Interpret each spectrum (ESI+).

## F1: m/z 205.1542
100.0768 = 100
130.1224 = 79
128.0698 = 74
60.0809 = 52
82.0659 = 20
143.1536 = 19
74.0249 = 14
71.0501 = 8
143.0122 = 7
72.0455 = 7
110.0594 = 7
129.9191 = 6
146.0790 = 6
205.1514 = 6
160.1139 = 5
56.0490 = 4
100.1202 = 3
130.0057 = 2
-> The ion is C9H21N2O3+. Class: Carboxylic acids and derivatives. Observed at 44.5 min.
Peak formulas, by exact mass: m/z 143.1536 C8H19N2+ (CH2O3 lost) | m/z 130.1224 C7H16NO+ (C2H5NO2 lost) | m/z 128.0698 C6H10NO2+ (C3H11NO lost) | m/z 110.0594 C6H8NO+ (C3H13NO2 lost) | m/z 100.0768 C5H10NO+ | m/z 82.0659 C5H8N+ | m/z 74.0249 C2H4NO2+ | m/z 72.0455 C3H6NO+ | m/z 71.0501 C4H7O+ | m/z 60.0809 C3H10N+
Structure candidates for C9H20N2O3 [M+H]+, most likely first: 3-Hydroxy-N6,N6,N6-trimethyl-lysine, C[N+](C)(C)CCCC(O)C(N)C(=O)[O-], p=0.38 | something else, p=0.62

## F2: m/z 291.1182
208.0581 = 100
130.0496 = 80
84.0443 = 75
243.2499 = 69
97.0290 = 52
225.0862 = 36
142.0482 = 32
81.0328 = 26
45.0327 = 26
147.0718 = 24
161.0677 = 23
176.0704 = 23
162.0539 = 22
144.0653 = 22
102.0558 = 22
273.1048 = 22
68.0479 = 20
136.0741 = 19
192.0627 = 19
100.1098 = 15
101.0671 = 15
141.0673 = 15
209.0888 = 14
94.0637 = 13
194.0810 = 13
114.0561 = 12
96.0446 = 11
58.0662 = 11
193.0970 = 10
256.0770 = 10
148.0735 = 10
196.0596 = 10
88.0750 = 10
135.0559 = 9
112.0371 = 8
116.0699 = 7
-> The ion is C11H19N2O7+. Observed at 39.1 min.
Peak formulas, by exact mass: m/z 225.0862 C10H13N2O4+ (CH6O3 lost) | m/z 196.0596 C9H10NO4+ (C2H9NO3 lost) | m/z 194.0810 C10H12NO3+ (CH7NO4 lost) | m/z 193.0970 C10H13N2O2+ (CH6O5 lost) | m/z 176.0704 C10H10NO2+ | m/z 162.0539 C9H8NO2+ | m/z 144.0653 C6H10NO3+ | m/z 135.0559 C7H7N2O+ | m/z 130.0496 C5H8NO3+ | m/z 116.0699 C5H10NO2+ | m/z 114.0561 C5H8NO2+ | m/z 102.0558 C4H8NO2+ | m/z 97.0290 C5H5O2+ | m/z 96.0446 C5H6NO+ | m/z 88.0750 C4H10NO+ | m/z 84.0443 C4H6NO+ | m/z 81.0328 C5H5O+ | m/z 58.0662 C3H8N+ | m/z 45.0327 C2H5O+
Structure candidates, most likely first: Chrysopine, NC(=O)CCC1NCC2(OCC(O)C(O)C2O)OC1=O as [M+H]+, p=0.24 | NC(=O)CCC(NCC(=O)C(O)C(O)C(O)CO)C(=O)O as [M+H-H2O]+, p=0.21 | something else, p=0.55

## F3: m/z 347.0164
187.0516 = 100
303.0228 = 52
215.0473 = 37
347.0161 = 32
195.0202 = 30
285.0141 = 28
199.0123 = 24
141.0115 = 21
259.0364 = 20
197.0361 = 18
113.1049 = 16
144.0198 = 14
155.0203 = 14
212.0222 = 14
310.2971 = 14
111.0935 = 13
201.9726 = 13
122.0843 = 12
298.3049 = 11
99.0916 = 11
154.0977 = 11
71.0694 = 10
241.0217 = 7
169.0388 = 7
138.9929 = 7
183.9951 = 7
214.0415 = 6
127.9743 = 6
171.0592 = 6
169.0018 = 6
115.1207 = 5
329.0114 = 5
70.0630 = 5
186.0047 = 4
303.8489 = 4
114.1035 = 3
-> No annotation. Observed at 50.1 min.

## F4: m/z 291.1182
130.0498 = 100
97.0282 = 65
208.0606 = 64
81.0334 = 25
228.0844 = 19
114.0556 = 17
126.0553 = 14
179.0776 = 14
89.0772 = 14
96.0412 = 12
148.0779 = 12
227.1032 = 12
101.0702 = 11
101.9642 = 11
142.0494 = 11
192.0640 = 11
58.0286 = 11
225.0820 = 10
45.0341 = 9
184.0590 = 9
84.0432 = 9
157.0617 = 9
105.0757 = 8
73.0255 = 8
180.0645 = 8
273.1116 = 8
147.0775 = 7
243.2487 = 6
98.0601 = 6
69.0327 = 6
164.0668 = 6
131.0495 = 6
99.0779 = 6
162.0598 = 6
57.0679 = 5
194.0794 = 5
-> The ion is C11H19N2O7+. Class: Carboxylic acids and derivatives. Observed at 40.2 min.
Peak formulas, by exact mass: m/z 227.1032 C10H15N2O4+ (CH2O2 + H2O lost) | m/z 208.0606 C10H10NO4+ (CH9NO3 lost) | m/z 192.0640 C10H10NO3+ (CH9NO4 lost) | m/z 184.0590 C8H10NO4+ | m/z 180.0645 C9H10NO3+ | m/z 157.0617 C6H9N2O3+ | m/z 147.0775 C5H11N2O3+ | m/z 142.0494 C6H8NO3+ | m/z 131.0495 C9H7O+ | m/z 130.0498 C5H8NO3+ | m/z 126.0553 C6H8NO2+ | m/z 114.0556 C5H8NO2+ | m/z 101.0702 C4H9N2O+ | m/z 98.0601 C5H8NO+ | m/z 97.0282 C5H5O2+ | m/z 84.0432 C4H6NO+ | m/z 81.0334 C5H5O+ | m/z 69.0327 C4H5O+ | m/z 58.0286 C2H4NO+ | m/z 45.0341 C2H5O+
Structure candidates, most likely first: Chrysopine, NC(=O)CCC1NCC2(OCC(O)C(O)C2O)OC1=O as [M+H]+, p=0.24 | NC(=O)CCC(NCC(=O)C(O)C(O)C(O)CO)C(=O)O as [M+H-H2O]+, p=0.21 | something else, p=0.55

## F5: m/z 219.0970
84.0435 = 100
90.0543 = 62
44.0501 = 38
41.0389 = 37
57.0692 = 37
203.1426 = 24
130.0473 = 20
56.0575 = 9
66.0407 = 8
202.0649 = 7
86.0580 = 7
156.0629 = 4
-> Tentative: Gamma-Glutamylalanine (C8H14N2O5, [M+H]+), CC(NC(=O)CCC(N)C(=O)O)C(=O)O, or a close isomer. Observed at 42.5 min.
Peak formulas, by exact mass: m/z 90.0543 C3H8NO2+ | m/z 84.0435 C4H6NO+ | m/z 44.0501 C2H6N+ | m/z 41.0389 C3H5+

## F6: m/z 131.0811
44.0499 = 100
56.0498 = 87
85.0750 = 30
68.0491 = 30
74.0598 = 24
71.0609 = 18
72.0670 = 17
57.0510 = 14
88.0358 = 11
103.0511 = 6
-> C5H11N2O2+; most likely C5H10N2O2 as [M+H]+. No structure assigned. Class: Carboxylic acids and derivatives. Observed at 63.2 min.
Peak formulas, by exact mass: m/z 103.0511 C3H7N2O2+ (C2H4 lost) | m/z 85.0750 C4H9N2+ (CH2O2 lost) | m/z 74.0598 C3H8NO+ (C2H3NO lost) | m/z 71.0609 C3H7N2+ (C2H4O2 lost) | m/z 68.0491 C4H6N+ (CH5NO2 lost) | m/z 56.0498 C3H6N+ (C2H5NO2 lost) | m/z 44.0499 C2H6N+ (C3H5NO2 lost)
Structure candidates for C5H10N2O2 [M+H]+, most likely first: 2-imidazolidin-1-ylacetic acid, O=C(O)CN1CCNC1, p=0.32 | something else, p=0.68

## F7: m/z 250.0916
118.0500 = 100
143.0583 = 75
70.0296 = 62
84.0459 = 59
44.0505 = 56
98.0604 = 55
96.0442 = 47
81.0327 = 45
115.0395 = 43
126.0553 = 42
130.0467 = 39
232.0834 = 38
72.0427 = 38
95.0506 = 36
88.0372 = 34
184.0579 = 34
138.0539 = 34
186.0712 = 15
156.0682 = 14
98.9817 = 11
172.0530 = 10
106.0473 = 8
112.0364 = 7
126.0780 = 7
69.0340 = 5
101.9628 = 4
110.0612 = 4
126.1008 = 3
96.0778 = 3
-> Ion formula probably C9H16NO7+. Observed at 40.6 min.
Peak formulas, by exact mass: m/z 138.0539 C7H8NO2+ | m/z 126.0553 C6H8NO2+ | m/z 118.0500 C4H8NO3+ | m/z 115.0395 C5H7O3+ | m/z 98.0604 C5H8NO+ | m/z 96.0442 C5H6NO+ | m/z 81.0327 C5H5O+ | m/z 70.0296 C3H4NO+ | m/z 69.0340 C4H5O+ | m/z 44.0505 C2H6N+

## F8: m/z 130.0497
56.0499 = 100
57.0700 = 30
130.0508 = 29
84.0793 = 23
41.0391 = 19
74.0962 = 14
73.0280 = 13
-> The ion is C5H8NO3+. Class: Carboxylic acids and derivatives. May be an in-source fragment. Observed at 58.5 min.
Peak formulas, by exact mass: m/z 130.0508 C5H8NO3+ precursor | m/z 73.0280 C3H5O2+ (C2H3NO lost) | m/z 56.0499 C3H6N+ (C2H2O3 lost) | m/z 41.0391 C3H5+ (C2H3NO3 lost)

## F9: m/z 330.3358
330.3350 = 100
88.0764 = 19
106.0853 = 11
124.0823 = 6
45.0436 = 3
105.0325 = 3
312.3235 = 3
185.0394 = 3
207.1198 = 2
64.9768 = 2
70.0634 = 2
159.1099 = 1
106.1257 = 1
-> The ion is C20H44NO2+. Observed at 113.5 min.
Peak formulas, by exact mass: m/z 330.3350 C20H44NO2+ precursor | m/z 312.3235 C20H42NO+ (H2O lost) | m/z 106.0853 C4H12NO2+ | m/z 88.0764 C4H10NO+
Structure candidates, most likely first: 2-[hexadecyl(2-hydroxyethyl)amino]ethanol, CCCCCCCCCCCCCCCCN(CCO)CCO as [M+H]+, p=0.13 | eicosanoate, CCCCCCCCCCCCCCCCCCCC(=O)O as [M+NH4]+, p=0.04 | something else, p=0.83

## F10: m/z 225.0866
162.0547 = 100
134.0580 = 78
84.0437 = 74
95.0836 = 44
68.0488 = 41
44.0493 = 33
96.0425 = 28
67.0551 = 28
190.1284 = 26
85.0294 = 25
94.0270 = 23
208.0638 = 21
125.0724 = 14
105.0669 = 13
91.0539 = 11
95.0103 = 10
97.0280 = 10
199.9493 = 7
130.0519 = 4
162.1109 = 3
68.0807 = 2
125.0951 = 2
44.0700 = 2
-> The ion is C10H13N2O4+. Class: Carboxylic acids and derivatives. Observed at 39.5 min.
Peak formulas, by exact mass: m/z 162.0547 C9H8NO2+ (CH5NO2 lost) | m/z 105.0669 C3H9N2O2+ | m/z 97.0280 C5H5O2+ | m/z 91.0539 C7H7+ | m/z 85.0294 C4H5O2+ | m/z 84.0437 C4H6NO+ | m/z 68.0488 C4H6N+ | m/z 67.0551 C5H7+ | m/z 44.0493 C2H6N+

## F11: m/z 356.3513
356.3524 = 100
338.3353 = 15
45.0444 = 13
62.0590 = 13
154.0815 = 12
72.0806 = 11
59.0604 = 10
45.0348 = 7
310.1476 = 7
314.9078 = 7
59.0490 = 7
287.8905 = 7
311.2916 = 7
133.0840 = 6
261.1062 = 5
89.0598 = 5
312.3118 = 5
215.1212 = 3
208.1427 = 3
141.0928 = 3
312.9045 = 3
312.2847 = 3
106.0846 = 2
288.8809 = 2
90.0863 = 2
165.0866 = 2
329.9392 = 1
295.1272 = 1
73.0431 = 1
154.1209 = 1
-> Level 3: NAE 20:0 | C22H45NO2 | [M+H]+. The spectrum gives chain length, not branching or attachment site. Observed at 116.5 min.
Peak formulas, by exact mass: m/z 356.3524 C22H46NO2+ precursor | m/z 72.0806 C4H10N+ | m/z 62.0590 C2H8NO+ | m/z 59.0490 C3H7O+

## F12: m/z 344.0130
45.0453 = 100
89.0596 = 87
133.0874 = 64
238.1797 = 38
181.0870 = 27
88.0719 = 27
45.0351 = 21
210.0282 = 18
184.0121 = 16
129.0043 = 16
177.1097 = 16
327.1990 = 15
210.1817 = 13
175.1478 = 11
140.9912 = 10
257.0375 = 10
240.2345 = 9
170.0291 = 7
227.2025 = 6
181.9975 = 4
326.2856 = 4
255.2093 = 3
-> No confident match or formula. Observed at 57.6 min.

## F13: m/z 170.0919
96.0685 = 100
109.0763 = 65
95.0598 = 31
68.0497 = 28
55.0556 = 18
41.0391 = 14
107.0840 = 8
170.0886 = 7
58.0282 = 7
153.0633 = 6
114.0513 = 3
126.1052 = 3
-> C7H12N3O2+; most likely C7H11N3O2 as [M+H]+. No structure assigned. Observed at 42.8 min.
Peak formulas, by exact mass: m/z 109.0763 C6H9N2+ (CH3NO2 lost) | m/z 95.0598 C5H7N2+ (C2H5NO2 lost) | m/z 68.0497 C4H6N+ | m/z 58.0282 C2H4NO+ | m/z 41.0391 C3H5+
Structure candidates for C7H11N3O2 [M+H]+, most likely first: 1-Methyl-L-histidine, Cn1cnc(CC(N)C(=O)O)c1, p=0.14 | Ipronidazole, CC(C)c1ncc([N+](=O)[O-])n1C, p=0.14 | 3-methylhistidine, Cn1cncc1CC(N)C(=O)O, p=0.04 | something else, p=0.68

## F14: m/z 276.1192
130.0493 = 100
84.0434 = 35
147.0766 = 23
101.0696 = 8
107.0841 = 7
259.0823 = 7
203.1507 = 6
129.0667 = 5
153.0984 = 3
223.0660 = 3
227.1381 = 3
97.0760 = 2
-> The ion is C10H18N3O6+. Class: Carboxylic acids and derivatives. Observed at 52.7 min.
Peak formulas, by exact mass: m/z 147.0766 C5H11N2O3+ | m/z 130.0493 C5H8NO3+ | m/z 129.0667 C5H9N2O2+ | m/z 101.0696 C4H9N2O+ | m/z 84.0434 C4H6NO+

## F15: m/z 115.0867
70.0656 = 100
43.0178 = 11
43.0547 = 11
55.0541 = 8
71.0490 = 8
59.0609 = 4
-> C5H11N2O+; most likely C5H10N2O as [M+H]+. No structure assigned. Observed at 48.0 min.
Peak formulas, by exact mass: m/z 71.0490 C4H7O+ (CH4N2 lost) | m/z 70.0656 C4H8N+ (CH3NO lost) | m/z 55.0541 C4H7+ (CH4N2O lost) | m/z 43.0547 C3H7+ (C2H4N2O lost) | m/z 43.0178 C2H3O+ (C3H8N2 lost)
Structure candidates, most likely first: 3-aminopiperidin-2-one, NC1CCCNC1=O as [M+H]+, p=0.36 | Ornithine, NCCCC(N)C(=O)O as [M+H-H2O]+, p=0.16 | something else, p=0.48

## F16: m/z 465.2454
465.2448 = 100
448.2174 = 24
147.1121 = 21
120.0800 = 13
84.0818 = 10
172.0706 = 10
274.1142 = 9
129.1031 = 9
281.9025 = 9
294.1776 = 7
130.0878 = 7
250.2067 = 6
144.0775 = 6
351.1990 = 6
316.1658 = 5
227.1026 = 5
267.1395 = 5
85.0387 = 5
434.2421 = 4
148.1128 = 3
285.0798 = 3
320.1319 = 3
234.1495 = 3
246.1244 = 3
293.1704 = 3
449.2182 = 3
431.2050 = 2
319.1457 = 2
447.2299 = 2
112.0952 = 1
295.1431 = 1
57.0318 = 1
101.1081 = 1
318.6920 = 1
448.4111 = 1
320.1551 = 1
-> C21H33N6O6+; most likely C21H32N6O6 as [M+H]+. No structure assigned. Class: Polypeptides. Observed at 44.0 min.
Peak formulas, by exact mass: m/z 465.2448 C21H33N6O6+ precursor | m/z 448.2174 C21H30N5O6+ (NH3 lost) | m/z 431.2050 C20H27N6O5+ (CH6O lost) | m/z 351.1990 C12H27N6O6+ | m/z 316.1658 C17H22N3O3+ | m/z 295.1431 C18H19N2O2+ | m/z 294.1776 C10H24N5O5+ | m/z 274.1142 C9H16N5O5+ | m/z 246.1244 C13H16N3O2+ | m/z 234.1495 C14H20NO2+ | m/z 172.0706 C6H10N3O3+ | m/z 147.1121 C6H15N2O2+ | m/z 144.0775 C5H10N3O2+ | m/z 129.1031 C6H13N2O+ | m/z 120.0800 C8H10N+ | m/z 101.1081 C5H13N2+ | m/z 85.0387 C3H5N2O+ | m/z 84.0818 C5H10N+
Structure candidates for C21H32N6O6 [M+H]+, most likely first: NCCCCC(NC(=O)C(Cc1ccccc1)NC(=O)CNC(=O)C(N)CC(N)=O)C(=O)O (in silico), p=0.21 | something else, p=0.79

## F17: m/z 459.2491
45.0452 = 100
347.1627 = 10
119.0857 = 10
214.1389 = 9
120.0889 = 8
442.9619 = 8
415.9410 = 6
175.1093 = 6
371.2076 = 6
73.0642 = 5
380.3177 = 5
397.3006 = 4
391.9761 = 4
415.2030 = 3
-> No annotation. Observed at 61.3 min.

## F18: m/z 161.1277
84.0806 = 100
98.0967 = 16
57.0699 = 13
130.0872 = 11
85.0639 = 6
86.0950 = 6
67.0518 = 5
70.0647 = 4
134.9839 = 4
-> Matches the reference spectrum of N-Methyllysine. Formula C7H16N2O2, ion [M+H]+, structure CNCCCCC(N)C(=O)O. (Organic acids and derivatives > Carboxylic acids and derivatives). Observed at 42.6 min.
Peak formulas, by exact mass: m/z 130.0872 C6H12NO2+ (CH5N lost) | m/z 98.0967 C6H12N+ (CH5NO2 lost) | m/z 85.0639 C5H9O+ (C2H8N2O lost) | m/z 84.0806 C5H10N+ (C2H7NO2 lost) | m/z 70.0647 C4H8N+ (C3H9NO2 lost)

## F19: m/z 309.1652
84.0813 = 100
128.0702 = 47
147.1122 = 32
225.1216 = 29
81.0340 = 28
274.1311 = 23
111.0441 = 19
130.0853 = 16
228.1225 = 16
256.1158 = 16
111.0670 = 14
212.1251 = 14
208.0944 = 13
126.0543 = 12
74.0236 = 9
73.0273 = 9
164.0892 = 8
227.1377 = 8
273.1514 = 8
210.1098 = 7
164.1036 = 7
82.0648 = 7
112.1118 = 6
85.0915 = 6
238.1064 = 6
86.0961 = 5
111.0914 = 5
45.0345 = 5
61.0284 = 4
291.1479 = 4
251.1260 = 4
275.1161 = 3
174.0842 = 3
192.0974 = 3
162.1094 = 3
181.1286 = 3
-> C12H25N2O7+; most likely C12H24N2O7 as [M+H]+. No structure assigned. Class: Carboxylic acids and derivatives. Observed at 56.8 min.
Peak formulas, by exact mass: m/z 256.1158 C12H18NO5+ (2 H2O + NH3 lost) | m/z 238.1064 C12H16NO4+ (H9NO3 lost) | m/z 228.1225 C11H18NO4+ (CH7NO3 lost) | m/z 227.1377 C11H19N2O3+ (CH6O4 lost) | m/z 225.1216 C11H17N2O3+ (CH8O4 lost) | m/z 147.1122 C6H15N2O2+ | m/z 130.0853 C6H12NO2+ | m/z 128.0702 C6H10NO2+ | m/z 126.0543 C6H8NO2+ | m/z 112.1118 C7H14N+ | m/z 111.0914 C6H11N2+ | m/z 111.0441 C6H7O2+ | m/z 86.0961 C5H12N+ | m/z 84.0813 C5H10N+ | m/z 82.0648 C5H8N+ | m/z 81.0340 C5H5O+ | m/z 74.0236 C2H4NO2+ | m/z 73.0273 C3H5O2+ | m/z 61.0284 C2H5O2+ | m/z 45.0345 C2H5O+
Structure candidates for C12H24N2O7 [M+H]+, most likely first: fructosyl-lysine, NC(CCCCNCC(=O)C(O)C(O)C(O)CO)C(=O)O, p=0.35 | NC(CCCCNC(C=O)C(O)C(O)C(O)CO)C(=O)O, p=0.09 | NC(CCCCNC1OC(CO)C(O)C(O)C1O)C(=O)O, p=0.07 | NC(CCCCNC1(CO)OC(CO)C(O)C1O)C(=O)O, p=0.03 | Glucoselysine, NC(CCCCNC1C(O)OC(CO)C(O)C1O)C(=O)O, p=0.03 | something else, p=0.43

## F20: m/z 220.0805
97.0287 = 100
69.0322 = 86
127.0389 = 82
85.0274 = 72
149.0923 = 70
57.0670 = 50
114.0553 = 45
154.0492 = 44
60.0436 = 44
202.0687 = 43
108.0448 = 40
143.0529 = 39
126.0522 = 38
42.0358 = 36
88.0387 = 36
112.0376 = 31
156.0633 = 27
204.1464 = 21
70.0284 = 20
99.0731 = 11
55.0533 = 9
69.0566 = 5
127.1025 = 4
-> The ion is C8H14NO6+. Observed at 40.1 min.
Peak formulas, by exact mass: m/z 154.0492 C7H8NO3+ (CH6O3 lost) | m/z 127.0389 C6H7O3+ (C2H7NO3 lost) | m/z 114.0553 C5H8NO2+ | m/z 108.0448 C6H6NO+ | m/z 97.0287 C5H5O2+ | m/z 88.0387 C3H6NO2+ | m/z 85.0274 C4H5O2+ | m/z 70.0284 C3H4NO+ | m/z 69.0322 C4H5O+ | m/z 60.0436 C2H6NO+ | m/z 55.0533 C4H7+
Structure candidates for C8H13NO6 [M+H]+, most likely first: CC(=O)NC1C(=O)OC(C(O)CO)C1O, p=0.11 | something else, p=0.89

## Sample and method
Species: Homo sapiens
Mass spectrometer: 6545 Q-TOF LC/MS
Dose: 10 uL injection
Title: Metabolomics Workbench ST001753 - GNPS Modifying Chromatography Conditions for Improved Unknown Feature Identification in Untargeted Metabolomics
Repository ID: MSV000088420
